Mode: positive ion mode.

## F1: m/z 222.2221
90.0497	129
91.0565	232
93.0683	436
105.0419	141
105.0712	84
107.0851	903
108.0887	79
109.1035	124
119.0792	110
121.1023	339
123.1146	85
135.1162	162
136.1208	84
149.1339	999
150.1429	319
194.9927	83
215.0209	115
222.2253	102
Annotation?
The ion is C15H28N+. Estimated probability 0.99. Observed at 1.3 min.
Peak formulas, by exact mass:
91.0565 C7H7+
105.0712 C8H9+
107.0851 C8H11+
109.1035 C8H13+
121.1023 C9H13+
135.1162 C10H15+
149.1339 C11H17+
222.2253 C15H28N+ (precursor)

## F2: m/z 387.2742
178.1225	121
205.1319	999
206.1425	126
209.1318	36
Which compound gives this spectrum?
The ion is C20H36N4NaO2+. Estimated probability 0.98. Observed at 2.2 min.
Peak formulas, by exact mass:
205.1319 C10H18N2NaO+

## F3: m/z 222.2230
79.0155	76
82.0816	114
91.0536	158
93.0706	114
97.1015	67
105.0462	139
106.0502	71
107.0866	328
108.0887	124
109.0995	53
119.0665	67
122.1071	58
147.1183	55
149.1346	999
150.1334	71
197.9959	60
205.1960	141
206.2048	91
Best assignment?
The ion is C15H28N+. Estimated probability 0.99. Observed at 2.4 min.
Peak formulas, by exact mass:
91.0536 C7H7+
93.0706 C7H9+
97.1015 C7H13+
107.0866 C8H11+
149.1346 C11H17+
205.1960 C15H25+

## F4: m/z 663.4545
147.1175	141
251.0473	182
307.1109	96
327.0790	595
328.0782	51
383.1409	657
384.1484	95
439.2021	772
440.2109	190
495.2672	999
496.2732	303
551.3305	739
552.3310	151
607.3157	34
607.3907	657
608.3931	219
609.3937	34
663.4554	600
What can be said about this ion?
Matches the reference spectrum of Tris(2,4-di-tert-butylphenyl)phosphate. Formula C42H63O4P, ion [M+H]+, structure CC(C)(C)c1ccc(OP(=O)(Oc2ccc(C(C)(C)C)cc2C(C)(C)C)Oc2ccc(C(C)(C)C)cc2C(C)(C)C)c(C(C)(C)C)c1. Observed at 9.8 min.
Peak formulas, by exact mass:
327.0790 C18H16O4P+
383.1409 C22H24O4P+
439.2021 C26H32O4P+
495.2672 C30H40O4P+
551.3305 C34H48O4P+
607.3907 C38H56O4P+
663.4554 C42H64O4P+ (precursor)

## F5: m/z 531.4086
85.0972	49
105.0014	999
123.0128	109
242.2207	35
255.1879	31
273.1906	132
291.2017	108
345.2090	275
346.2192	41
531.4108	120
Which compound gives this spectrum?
Ion C30H59O5S+, likely [M+H]+ of C30H58O5S; structure open. Estimated probability 0.95. Observed at 8.3 min.
Chance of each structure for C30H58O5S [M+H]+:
Didodecyl 3,3'-sulphinylbispropionate, CCCCCCCCCCCCOC(=O)CC[S+]([O-])CCC(=O)OCCCCCCCCCCCC (0.44)
CCCCCCCCCCCCOC(=O)CCSCCC(=O)OCCCCCCC(O)CCCCC (0.04)
CCCCCCCCCCCCOC(=O)CCSCC(O)C(=O)OCCCCCCCCCCCC (0.03)
CCCCCCCCCCCCOC(=O)CCSCCC(=O)OCCCCCCCCCCCCO (in silico) (0.03)
not listed (0.46)
Peak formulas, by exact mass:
105.0014 C3H5O2S+
123.0128 C3H7O3S+
273.1906 C15H29O2S+
291.2017 C15H31O3S+
345.2090 C18H33O4S+
531.4108 C30H59O5S+ (precursor)

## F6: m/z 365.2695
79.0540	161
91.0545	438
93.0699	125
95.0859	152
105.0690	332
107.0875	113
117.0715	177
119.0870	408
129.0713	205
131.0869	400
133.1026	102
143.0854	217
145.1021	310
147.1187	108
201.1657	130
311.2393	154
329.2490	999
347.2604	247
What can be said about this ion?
Level 3: related to the [M+H]+ ion of PGB1, CCCCCC(O)C=CC1=C(CCCCCCC(=O)O)C(=O)CC1, with +C2H4 (+28.0313 Da). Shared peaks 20, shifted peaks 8. So [M+H]+ of C22H36O4. The link is tentative. Observed at 3.7 min.
Peak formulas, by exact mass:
79.0540 C6H7+
91.0545 C7H7+
93.0699 C7H9+
95.0859 C7H11+
105.0690 C8H9+
107.0875 C8H11+
117.0715 C9H9+
119.0870 C9H11+
129.0713 C10H9+
131.0869 C10H11+
133.1026 C10H13+
143.0854 C11H11+
145.1021 C11H13+
147.1187 C11H15+
311.2393 C22H31O+
329.2490 C22H33O2+
347.2604 C22H35O3+

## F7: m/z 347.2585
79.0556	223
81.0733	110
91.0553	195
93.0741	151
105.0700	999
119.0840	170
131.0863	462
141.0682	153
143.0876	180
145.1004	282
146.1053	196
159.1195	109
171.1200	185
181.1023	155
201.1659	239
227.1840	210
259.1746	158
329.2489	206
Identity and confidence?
The ion is C22H35O3+. Estimated probability 1.00. Observed at 3.7 min.
Peak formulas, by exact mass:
79.0556 C6H7+
91.0553 C7H7+
105.0700 C8H9+
131.0863 C10H11+
143.0876 C11H11+
159.1195 C12H15+
181.1023 C14H13+
201.1659 C15H21+
329.2489 C22H33O2+

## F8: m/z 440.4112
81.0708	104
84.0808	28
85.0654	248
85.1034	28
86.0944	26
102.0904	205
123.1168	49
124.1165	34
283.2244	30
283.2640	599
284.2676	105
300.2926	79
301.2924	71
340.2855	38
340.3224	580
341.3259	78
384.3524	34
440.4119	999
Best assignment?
Ion C27H54NO3+, likely [M+H]+ of C27H53NO3; structure open. Estimated probability 0.94. Observed at 5.6 min.
Chance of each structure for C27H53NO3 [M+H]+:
CCCCCCCCCCCCCCCC(=O)OCCN1C(C)(C)CC(O)CC1(C)C (in silico) (0.20)
not listed (0.80)
Peak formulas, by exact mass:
81.0708 C6H9+
84.0808 C5H10N+
85.0654 C5H9O+
85.1034 C6H13+
102.0904 C5H12NO+
123.1168 C9H15+
283.2640 C18H35O2+
300.2926 C18H38NO2+
340.2855 C20H38NO3+
340.3224 C21H42NO2+
384.3524 C23H46NO3+
440.4119 C27H54NO3+ (precursor)

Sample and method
Acquired on: Maxis II HD
Sample: run type: standard; material: eicosanoid lipid standards
Project: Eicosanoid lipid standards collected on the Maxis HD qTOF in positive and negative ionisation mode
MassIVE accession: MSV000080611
